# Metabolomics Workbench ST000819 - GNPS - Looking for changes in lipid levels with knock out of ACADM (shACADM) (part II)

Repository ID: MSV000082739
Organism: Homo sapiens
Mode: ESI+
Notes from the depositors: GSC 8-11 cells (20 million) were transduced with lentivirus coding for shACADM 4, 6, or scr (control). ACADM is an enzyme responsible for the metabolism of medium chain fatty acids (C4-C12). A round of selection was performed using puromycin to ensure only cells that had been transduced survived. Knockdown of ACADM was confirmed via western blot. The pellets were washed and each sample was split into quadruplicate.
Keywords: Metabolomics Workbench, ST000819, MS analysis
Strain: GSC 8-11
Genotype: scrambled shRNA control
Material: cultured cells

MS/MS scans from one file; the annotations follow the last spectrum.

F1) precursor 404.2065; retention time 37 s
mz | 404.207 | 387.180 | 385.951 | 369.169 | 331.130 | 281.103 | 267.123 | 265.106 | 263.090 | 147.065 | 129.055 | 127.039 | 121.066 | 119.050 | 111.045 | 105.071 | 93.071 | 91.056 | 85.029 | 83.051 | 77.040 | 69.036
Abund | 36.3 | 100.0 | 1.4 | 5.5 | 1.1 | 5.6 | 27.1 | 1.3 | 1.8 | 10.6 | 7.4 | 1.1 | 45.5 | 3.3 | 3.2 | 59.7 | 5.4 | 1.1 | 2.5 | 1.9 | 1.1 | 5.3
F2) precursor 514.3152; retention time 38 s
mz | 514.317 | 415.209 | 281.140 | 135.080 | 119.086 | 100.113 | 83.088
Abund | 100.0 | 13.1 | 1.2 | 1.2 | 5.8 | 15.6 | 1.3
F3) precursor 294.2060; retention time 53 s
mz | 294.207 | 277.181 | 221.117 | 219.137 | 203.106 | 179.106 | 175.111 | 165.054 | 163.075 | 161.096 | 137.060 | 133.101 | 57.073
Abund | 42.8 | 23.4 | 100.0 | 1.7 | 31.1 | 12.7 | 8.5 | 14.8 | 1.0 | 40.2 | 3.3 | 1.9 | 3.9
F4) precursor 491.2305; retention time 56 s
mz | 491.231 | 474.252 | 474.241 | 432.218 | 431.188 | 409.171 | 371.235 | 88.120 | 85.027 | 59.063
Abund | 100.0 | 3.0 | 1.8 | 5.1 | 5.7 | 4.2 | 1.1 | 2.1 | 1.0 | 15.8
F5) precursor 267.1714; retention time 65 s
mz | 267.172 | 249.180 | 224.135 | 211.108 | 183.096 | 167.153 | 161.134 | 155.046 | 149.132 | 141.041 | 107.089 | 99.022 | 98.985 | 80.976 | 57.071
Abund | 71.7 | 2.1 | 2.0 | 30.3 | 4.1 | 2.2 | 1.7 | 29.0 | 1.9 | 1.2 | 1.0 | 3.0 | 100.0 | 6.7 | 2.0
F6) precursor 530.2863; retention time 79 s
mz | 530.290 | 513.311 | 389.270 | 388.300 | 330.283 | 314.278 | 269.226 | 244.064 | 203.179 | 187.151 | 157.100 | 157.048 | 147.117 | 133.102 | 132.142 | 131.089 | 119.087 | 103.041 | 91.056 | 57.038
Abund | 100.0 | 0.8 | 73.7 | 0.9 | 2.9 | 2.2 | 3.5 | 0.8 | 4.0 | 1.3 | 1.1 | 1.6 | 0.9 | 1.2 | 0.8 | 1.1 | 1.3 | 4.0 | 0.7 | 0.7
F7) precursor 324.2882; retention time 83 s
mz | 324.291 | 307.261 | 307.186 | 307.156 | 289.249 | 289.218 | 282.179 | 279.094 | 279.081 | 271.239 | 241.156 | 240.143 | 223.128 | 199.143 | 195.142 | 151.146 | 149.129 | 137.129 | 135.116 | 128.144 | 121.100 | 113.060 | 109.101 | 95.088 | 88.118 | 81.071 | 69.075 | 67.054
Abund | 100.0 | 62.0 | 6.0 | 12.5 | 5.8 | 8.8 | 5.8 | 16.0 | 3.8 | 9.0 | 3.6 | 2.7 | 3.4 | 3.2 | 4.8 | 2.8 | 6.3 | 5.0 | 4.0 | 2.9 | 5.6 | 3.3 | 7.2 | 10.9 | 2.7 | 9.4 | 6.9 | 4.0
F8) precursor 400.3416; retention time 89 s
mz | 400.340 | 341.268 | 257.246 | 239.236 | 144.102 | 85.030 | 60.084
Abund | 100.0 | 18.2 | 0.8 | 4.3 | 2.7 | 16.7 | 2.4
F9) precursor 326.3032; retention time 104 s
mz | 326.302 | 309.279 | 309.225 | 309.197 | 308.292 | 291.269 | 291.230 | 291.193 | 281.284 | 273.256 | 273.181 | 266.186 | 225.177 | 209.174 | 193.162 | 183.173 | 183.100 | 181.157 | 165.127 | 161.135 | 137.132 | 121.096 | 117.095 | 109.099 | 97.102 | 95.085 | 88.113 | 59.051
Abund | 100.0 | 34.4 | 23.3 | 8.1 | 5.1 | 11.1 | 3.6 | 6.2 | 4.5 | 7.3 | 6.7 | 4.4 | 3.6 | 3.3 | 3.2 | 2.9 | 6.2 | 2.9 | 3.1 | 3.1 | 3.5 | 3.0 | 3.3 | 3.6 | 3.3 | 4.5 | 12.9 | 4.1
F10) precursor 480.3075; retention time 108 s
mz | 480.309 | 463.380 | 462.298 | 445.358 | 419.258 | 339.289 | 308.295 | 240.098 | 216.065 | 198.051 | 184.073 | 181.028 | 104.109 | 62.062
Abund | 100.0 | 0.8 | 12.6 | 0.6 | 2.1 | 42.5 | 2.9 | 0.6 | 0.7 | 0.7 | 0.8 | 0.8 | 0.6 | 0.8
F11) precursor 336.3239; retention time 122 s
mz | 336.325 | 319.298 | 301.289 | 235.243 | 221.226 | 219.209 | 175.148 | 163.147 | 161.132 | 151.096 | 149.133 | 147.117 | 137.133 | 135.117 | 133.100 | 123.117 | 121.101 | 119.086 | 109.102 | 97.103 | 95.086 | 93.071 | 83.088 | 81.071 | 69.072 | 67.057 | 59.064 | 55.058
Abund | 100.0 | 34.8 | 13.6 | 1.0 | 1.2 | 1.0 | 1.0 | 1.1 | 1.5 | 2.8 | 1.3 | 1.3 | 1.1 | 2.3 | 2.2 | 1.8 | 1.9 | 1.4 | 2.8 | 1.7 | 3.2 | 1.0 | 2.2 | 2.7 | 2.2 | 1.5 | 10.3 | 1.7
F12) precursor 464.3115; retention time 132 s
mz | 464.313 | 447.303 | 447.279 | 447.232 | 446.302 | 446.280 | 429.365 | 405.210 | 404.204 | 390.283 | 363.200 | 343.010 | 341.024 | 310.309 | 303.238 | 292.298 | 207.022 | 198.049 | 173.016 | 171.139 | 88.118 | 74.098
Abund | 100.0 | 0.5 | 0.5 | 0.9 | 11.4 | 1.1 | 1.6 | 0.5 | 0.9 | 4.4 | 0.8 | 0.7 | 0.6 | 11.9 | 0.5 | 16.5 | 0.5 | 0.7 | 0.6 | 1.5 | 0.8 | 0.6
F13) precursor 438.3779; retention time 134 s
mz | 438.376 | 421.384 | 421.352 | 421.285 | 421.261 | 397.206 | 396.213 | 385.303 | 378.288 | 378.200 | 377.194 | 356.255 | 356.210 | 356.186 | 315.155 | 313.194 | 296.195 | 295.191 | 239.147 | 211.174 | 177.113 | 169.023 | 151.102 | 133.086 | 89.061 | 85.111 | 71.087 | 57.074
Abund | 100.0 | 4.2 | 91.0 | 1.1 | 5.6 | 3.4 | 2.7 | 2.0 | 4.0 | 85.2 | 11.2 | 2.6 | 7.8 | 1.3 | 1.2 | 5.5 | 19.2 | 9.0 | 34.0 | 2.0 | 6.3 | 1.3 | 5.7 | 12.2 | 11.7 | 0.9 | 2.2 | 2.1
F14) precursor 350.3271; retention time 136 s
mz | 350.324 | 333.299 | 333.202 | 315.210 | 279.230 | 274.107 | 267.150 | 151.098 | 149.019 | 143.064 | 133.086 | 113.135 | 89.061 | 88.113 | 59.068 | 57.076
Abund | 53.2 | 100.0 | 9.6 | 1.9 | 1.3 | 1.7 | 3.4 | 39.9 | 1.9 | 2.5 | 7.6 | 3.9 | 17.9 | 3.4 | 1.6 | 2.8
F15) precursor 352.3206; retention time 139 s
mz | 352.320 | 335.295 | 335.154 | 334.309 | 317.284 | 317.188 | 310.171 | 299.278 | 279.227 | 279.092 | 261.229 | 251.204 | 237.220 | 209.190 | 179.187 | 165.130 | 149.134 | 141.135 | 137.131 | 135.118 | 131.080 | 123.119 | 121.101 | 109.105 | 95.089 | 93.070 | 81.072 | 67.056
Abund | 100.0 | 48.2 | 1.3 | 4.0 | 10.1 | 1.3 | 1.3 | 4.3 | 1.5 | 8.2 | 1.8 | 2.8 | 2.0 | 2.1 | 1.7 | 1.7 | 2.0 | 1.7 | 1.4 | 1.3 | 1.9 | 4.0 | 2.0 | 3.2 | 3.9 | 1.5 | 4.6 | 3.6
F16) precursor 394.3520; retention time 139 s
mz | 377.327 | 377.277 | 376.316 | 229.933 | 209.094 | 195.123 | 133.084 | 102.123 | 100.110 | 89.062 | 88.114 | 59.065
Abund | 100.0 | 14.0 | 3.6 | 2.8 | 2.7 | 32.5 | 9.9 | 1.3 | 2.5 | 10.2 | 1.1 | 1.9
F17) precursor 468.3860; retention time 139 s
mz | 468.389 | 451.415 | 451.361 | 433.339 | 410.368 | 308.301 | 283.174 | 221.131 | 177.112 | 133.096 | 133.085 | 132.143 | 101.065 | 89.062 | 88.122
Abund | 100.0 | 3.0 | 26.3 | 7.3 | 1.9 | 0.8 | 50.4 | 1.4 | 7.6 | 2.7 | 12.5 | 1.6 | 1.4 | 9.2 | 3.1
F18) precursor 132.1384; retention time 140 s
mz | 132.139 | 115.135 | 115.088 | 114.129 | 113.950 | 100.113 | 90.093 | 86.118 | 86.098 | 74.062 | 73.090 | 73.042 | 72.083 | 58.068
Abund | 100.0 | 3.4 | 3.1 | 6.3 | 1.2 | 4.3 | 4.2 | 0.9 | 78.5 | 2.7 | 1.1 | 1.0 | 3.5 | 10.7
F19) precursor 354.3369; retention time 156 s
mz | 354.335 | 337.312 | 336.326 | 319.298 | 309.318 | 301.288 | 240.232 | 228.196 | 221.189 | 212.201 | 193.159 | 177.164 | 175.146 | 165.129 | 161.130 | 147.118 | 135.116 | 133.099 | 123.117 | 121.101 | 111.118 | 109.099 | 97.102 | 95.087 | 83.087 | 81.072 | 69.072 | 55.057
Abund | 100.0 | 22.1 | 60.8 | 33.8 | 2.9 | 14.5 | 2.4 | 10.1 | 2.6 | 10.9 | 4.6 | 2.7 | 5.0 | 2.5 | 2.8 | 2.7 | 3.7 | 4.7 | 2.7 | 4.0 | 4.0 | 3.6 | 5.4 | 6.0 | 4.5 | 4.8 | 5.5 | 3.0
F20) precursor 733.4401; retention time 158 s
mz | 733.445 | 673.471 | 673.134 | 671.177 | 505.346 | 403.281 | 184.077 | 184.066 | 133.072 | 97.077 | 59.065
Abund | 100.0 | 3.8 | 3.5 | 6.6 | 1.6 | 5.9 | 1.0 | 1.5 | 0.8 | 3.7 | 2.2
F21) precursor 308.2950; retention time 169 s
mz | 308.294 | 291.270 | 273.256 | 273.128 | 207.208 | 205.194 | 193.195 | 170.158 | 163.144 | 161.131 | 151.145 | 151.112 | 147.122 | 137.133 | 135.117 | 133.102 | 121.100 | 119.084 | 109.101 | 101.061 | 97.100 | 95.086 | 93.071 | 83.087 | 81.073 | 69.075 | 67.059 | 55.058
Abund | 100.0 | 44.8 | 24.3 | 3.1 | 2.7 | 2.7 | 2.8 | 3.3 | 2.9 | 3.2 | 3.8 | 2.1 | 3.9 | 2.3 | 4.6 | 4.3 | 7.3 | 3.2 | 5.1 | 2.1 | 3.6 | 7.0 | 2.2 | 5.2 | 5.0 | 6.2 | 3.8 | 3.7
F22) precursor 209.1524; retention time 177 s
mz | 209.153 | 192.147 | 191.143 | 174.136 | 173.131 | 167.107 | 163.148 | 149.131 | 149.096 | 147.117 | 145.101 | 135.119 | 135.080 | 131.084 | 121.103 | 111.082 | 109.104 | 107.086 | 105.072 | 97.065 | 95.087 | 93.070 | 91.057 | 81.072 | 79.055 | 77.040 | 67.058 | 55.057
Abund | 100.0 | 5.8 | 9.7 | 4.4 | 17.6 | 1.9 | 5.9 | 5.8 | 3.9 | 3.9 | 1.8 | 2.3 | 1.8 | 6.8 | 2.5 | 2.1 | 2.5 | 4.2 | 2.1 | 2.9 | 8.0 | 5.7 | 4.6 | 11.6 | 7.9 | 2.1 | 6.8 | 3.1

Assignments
F1 (404.2065): Likely formula C22H26O6 ([M+NH4]+, ion C22H30NO6+).
Ranked candidates for C22H26O6 [M+NH4]+: Cc1ccc(C2OC3COC(c4ccc(C)cc4)OC3C(C(O)CO)O2)cc1: 47%; Cc1cccc(C2OC3COC(c4cccc(C)c4)OC3C(C(O)CO)O2)c1: 6%; Cc1ccccc1C1OC2COC(c3ccccc3C)OC2C(C(O)CO)O1: 5%; Cc1ccc(C2OCC(C3OC(c4ccc(C)cc4)OC3C(O)CO)O2)cc1: 4%; something else: 38%
Peaks: 121.066: C8H9O+; 129.055: C6H9O3+; 147.065: C6H11O4+; 267.123: C14H19O5+ (loss of C8H11NO); 281.103: C14H17O6+ (loss of C8H13N); 369.169: C22H25O5+ (loss of H2O + NH3); 387.180: C22H27O6+ (loss of NH3); 404.207: C22H30NO6+ precursor
F2 (514.3152): Not annotated.
F3 (294.2060): The ion is C17H28NO3+. Likely class: Benzene and substituted derivatives.
Peaks: 161.096: C11H13O+ (loss of C6H15NO2); 165.054: C9H9O3+ (loss of C8H19N); 175.111: C12H15O+ (loss of C5H13NO2); 179.106: C11H15O2+ (loss of C6H13NO); 221.117: C13H17O3+ (loss of C4H11N); 277.181: C17H25O3+ (loss of NH3); 294.207: C17H28NO3+ precursor
F4 (491.2305): No confident match or formula.
F5 (267.1714): Best structure, with high confidence: Tributyl phosphate, CCCCOP(=O)(OCCCC)OCCCC (C12H27O4P, [M+H]+). Likely class: Organic phosphoric acids and derivatives.
Ranked candidates for C12H27O4P [M+H]+: Tributyl phosphate, CCCCOP(=O)(OCCCC)OCCCC: 92%; something else: 8%
Peaks: 98.985: H4O4P+ (loss of C12H24); 155.046: C4H12O4P+ (loss of C8H16); 211.108: C8H20O4P+ (loss of C4H8); 267.172: C12H28O4P+ precursor
F6 (530.2863): The ion is C26H45NO8P+. Likely class: Glycerophospholipids.
Peaks: 203.179: C15H23+; 269.226: C20H29+; 389.270: C24H37O4+ (loss of C2H8NO4P); 530.290: C26H45NO8P+ precursor
F7 (324.2882): The ion is C20H38NO2+.
Peaks: 67.054: C5H7+; 81.071: C6H9+; 109.101: C8H13+; 113.060: C6H9O2+; 128.144: C8H18N+ (loss of C12H20O2); 135.116: C10H15+ (loss of C10H23NO2); 307.261: C20H35O2+ (loss of NH3); 324.291: C20H38NO2+ precursor
F8 (400.3416): The ion is C23H46NO4+. Likely class: Fatty Acyls.
Peaks: 144.102: C7H14NO2+; 239.236: C16H31O+ (loss of C7H15NO3); 257.246: C16H33O2+ (loss of C7H13NO2); 341.268: C20H37O4+ (loss of C3H9N); 400.340: C23H46NO4+ precursor
F9 (326.3032): The ion is C20H40NO2+.
Peaks: 88.113: C5H14N+; 95.085: C7H11+; 97.102: C7H13+; 137.132: C10H17+ (loss of C10H23NO2); 165.127: C11H17O+ (loss of C9H23NO); 181.157: C12H21O+ (loss of C8H19NO); 273.256: C20H33+ (loss of 2 H2O + NH3); 281.284: C19H37O+ (loss of CH3NO); 291.269: C20H35O+ (loss of H2O + NH3); 308.292: C20H38NO+ (loss of H2O); 309.279: C20H37O2+ (loss of NH3); 326.302: C20H40NO2+ precursor
F10 (480.3075): lysophosphatidylethanolamine; LPE 18:1; C23H46NO7P; [M+H]+.
Peaks: 308.295: C20H38NO+ (loss of C3H9O6P); 339.289: C21H39O3+ (loss of C2H8NO4P); 419.258: C21H40O6P+ (loss of C2H7NO); 462.298: C23H45NO6P+ (loss of H2O); 480.309: C23H47NO7P+ precursor
F11 (336.3239): The ion is C22H42NO+.
Peaks: 95.086: C7H11+; 109.102: C8H13+; 121.101: C9H13+; 123.117: C9H15+; 133.100: C10H13+; 135.117: C10H15+; 161.132: C12H17+ (loss of C10H25NO); 301.289: C22H37+ (loss of H2O + NH3); 319.298: C22H39O+ (loss of NH3); 336.325: C22H42NO+ precursor
F12 (464.3115): Lipid LPE O-18:2 (C23H46NO6P, [M+H]+); chains and positions are not fixed.
Peaks: 171.139: C10H19O2+; 292.298: C20H38N+ (loss of C3H9O6P); 310.309: C20H40NO+ (loss of C3H7O5P); 446.302: C23H45NO5P+ (loss of H2O); 464.313: C23H47NO6P+ precursor
F13 (438.3779): Likely formula C23H48O6 ([M+NH4]+, ion C23H52NO6+). Likely class: Organooxygen compounds.
Ranked candidates for C23H48O6 [M+NH4]+: 2-[2-[2-[2-(2-tridecoxyethoxy)ethoxy]ethoxy]ethoxy]ethanol, CCCCCCCCCCCCCOCCOCCOCCOCCOCCO: 40%; something else: 60%
Peaks: 239.147: C10H23O6+ (loss of C13H29N); 421.352: C23H49O6+ (loss of NH3); 438.376: C23H52NO6+ precursor
F14 (350.3271): Likely formula C19H40O4 ([M+NH4]+, ion C19H44NO4+). Likely class: Organooxygen compounds.
Ranked candidates for C19H40O4 [M+NH4]+: 2-[2-(2-tridecoxyethoxy)ethoxy]ethanol, CCCCCCCCCCCCCOCCOCCOCCO: 50%; 2-[2-[2-(11-methyldodecoxy)ethoxy]ethoxy]ethanol, CC(C)CCCCCCCCCCOCCOCCOCCO: 8%; something else: 42%
Peaks: 151.098: C6H15O4+ (loss of C13H29N); 333.299: C19H41O4+ (loss of NH3); 350.324: C19H44NO4+ precursor
F15 (352.3206): The ion is C22H42NO2+.
Peaks: 121.101: C9H13+; 209.190: C14H25O+ (loss of C8H17NO); 237.220: C16H29O+ (loss of C6H13NO); 317.284: C22H37O+ (loss of H2O + NH3); 334.309: C22H40NO+ (loss of H2O); 335.295: C22H39O2+ (loss of NH3); 352.320: C22H42NO2+ precursor
F16 (394.3520): Likely formula C21H44O5 ([M+NH4]+, ion C21H48NO5+). Likely class: Organooxygen compounds.
Ranked candidates for C21H44O5 [M+NH4]+: 2-[2-[2-(2-tridecoxyethoxy)ethoxy]ethoxy]ethanol, CCCCCCCCCCCCCOCCOCCOCCOCCO: 26%; 2-[2-[2-[2-(11-methyldodecoxy)ethoxy]ethoxy]ethoxy]ethanol, CC(C)CCCCCCCCCCOCCOCCOCCOCCO: 3%; something else: 71%
Peaks: 195.123: C8H19O5+ (loss of C13H29N); 377.327: C21H45O5+ (loss of NH3)
F17 (468.3860): Likely formula C24H50O7 ([M+NH4]+, ion C24H54NO7+). Likely class: Organooxygen compounds.
Ranked candidates for C24H50O7 [M+NH4]+: Hexaethylene glycol monododecyl ether, CCCCCCCCCCCCOCCOCCOCCOCCOCCOCCO: 45%; CCCCCCCCCCC(C)OCCOCCOCCOCCOCCOCCO (in silico): 4%; CCCCCCCC(CCCC)OCCOCCOCCOCCOCCOCCO: 3%; something else: 48%
Peaks: 283.174: C12H27O7+ (loss of C12H27N); 451.361: C24H51O7+ (loss of NH3); 468.389: C24H54NO7+ precursor
F18 (132.1384): Likely formula C7H17NO ([M+H]+, ion C7H18NO+). Likely class: Organonitrogen compounds.
Peaks: 86.098: C5H12N+ (loss of C2H6O); 90.093: C4H12NO+ (loss of C3H6); 100.113: C6H14N+ (loss of CH4O); 114.129: C7H16N+ (loss of H2O); 132.139: C7H18NO+ precursor
F19 (354.3369): The ion is C22H44NO2+.
Peaks: 95.087: C7H11+; 97.102: C7H13+; 121.101: C9H13+; 123.117: C9H15+; 135.116: C10H15+; 147.118: C11H15+; 177.164: C13H21+ (loss of C9H23NO2); 193.159: C13H21O+ (loss of C9H23NO); 212.201: C13H26NO+ (loss of C9H18O); 228.196: C13H26NO2+ (loss of C9H18); 301.288: C22H37+ (loss of 2 H2O + NH3); 319.298: C22H39O+ (loss of H2O + NH3); 336.326: C22H42NO+ (loss of H2O); 337.312: C22H41O2+ (loss of NH3); 354.335: C22H44NO2+ precursor
F20 (733.4401): No confident match or formula.
F21 (308.2950): The ion is C20H38NO+.
Peaks: 93.071: C7H9+; 95.086: C7H11+; 97.100: C7H13+; 109.101: C8H13+ (loss of C12H25NO); 121.100: C9H13+ (loss of C11H25NO); 133.102: C10H13+ (loss of C10H25NO); 135.117: C10H15+ (loss of C10H23NO); 137.133: C10H17+ (loss of C10H21NO); 151.112: C10H15O+ (loss of C10H23N); 161.131: C12H17+ (loss of C8H21NO); 193.195: C14H25+ (loss of C6H13NO); 205.194: C15H25+ (loss of C5H13NO); 273.256: C20H33+ (loss of H2O + NH3); 291.270: C20H35O+ (loss of NH3); 308.294: C20H38NO+ precursor
F22 (209.1524): The ion is C13H21O2+.
Peaks: 77.040: C6H5+ (loss of C7H16O2); 79.055: C6H7+ (loss of C7H14O2); 93.070: C7H9+ (loss of C6H12O2); 97.065: C6H9O+ (loss of C7H12O); 107.086: C8H11+ (loss of C5H10O2); 131.084: C10H11+ (loss of C3H10O2); 135.080: C9H11O+ (loss of C4H10O); 145.101: C11H13+ (loss of C2H8O2); 147.117: C11H15+ (loss of C2H6O2); 149.096: C10H13O+ (loss of C3H8O); 163.148: C12H19+ (loss of CH2O2); 167.107: C10H15O2+ (loss of C3H6); 173.131: C13H17+ (loss of 2 H2O); 191.143: C13H19O+ (loss of H2O); 209.153: C13H21O2+ precursor
